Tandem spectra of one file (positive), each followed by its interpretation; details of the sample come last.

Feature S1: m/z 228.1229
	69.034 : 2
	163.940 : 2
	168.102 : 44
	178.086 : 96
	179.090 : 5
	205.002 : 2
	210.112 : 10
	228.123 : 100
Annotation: Composition C11H18NO4+; not identified further. Elutes at 21 s.
Peak formulas, by exact mass: 168.102 C9H14NO2+ loss of C2H4O2; 178.086 C10H12NO2+ loss of CH6O2; 210.112 C11H16NO3+ loss of H2O; 228.123 C11H18NO4+ precursor

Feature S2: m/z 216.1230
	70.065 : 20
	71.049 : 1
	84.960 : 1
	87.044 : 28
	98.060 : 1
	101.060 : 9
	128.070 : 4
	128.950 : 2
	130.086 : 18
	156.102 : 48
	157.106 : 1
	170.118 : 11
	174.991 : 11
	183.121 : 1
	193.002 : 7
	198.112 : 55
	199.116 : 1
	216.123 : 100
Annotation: Ion C10H18NO4+, likely [M+H]+ of C10H17NO4; structure open. Elutes at 21 s.
Peak formulas, by exact mass: 70.065 C4H8N+; 87.044 C4H7O2+; 101.060 C5H9O2+; 128.070 C6H10NO2+ loss of C4H8O2; 130.086 C6H12NO2+ loss of C4H6O2; 156.102 C8H14NO2+ loss of C2H4O2; 170.118 C9H16NO2+ loss of CH2O2; 198.112 C10H16NO3+ loss of H2O; 216.123 C10H18NO4+ precursor

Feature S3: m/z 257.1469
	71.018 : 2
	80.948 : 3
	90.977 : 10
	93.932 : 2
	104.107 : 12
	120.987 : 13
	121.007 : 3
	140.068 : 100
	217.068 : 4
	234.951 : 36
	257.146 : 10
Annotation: Composition C10H22N2NaO4+; not identified further. Elutes at 15 s.
Peak formulas, by exact mass: 104.107 C5H14NO+; 140.068 C5H11NNaO2+; 257.146 C10H22N2NaO4+ precursor

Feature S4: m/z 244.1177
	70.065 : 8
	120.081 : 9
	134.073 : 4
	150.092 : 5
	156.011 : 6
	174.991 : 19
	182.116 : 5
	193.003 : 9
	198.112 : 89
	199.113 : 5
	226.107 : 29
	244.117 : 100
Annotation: Ion C11H18NO5+, likely [M+H]+ of C11H17NO5; structure open. Class: Carboxylic acids and derivatives. Elutes at 24 s.
Peak formulas, by exact mass: 70.065 C4H8N+; 120.081 C8H10N+; 150.092 C9H12NO+ loss of C2H6O4; 198.112 C10H16NO3+ loss of CH2O2; 226.107 C11H16NO4+ loss of H2O; 244.117 C11H18NO5+ precursor

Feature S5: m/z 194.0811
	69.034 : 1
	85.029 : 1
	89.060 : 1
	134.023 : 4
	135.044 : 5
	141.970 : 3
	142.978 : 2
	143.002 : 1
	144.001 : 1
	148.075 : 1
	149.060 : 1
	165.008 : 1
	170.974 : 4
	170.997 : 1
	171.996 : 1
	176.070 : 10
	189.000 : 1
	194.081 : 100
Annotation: Composition C10H12NO3+; not identified further. Elutes at 19 s.
Peak formulas, by exact mass: 69.034 C4H5O+; 85.029 C4H5O2+; 89.060 C4H9O2+; 134.023 C7H4NO2+ loss of C3H8O; 135.044 C8H7O2+ loss of C2H5NO; 148.075 C9H10NO+ loss of CH2O2; 149.060 C9H9O2+ loss of CH3NO; 176.070 C10H10NO2+ loss of H2O; 194.081 C10H12NO3+ precursor

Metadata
Instrument: Q Exactive
Preparation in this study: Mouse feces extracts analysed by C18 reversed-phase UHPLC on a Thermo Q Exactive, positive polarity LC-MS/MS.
Run type: standard
Data set: SEED - Fpr1
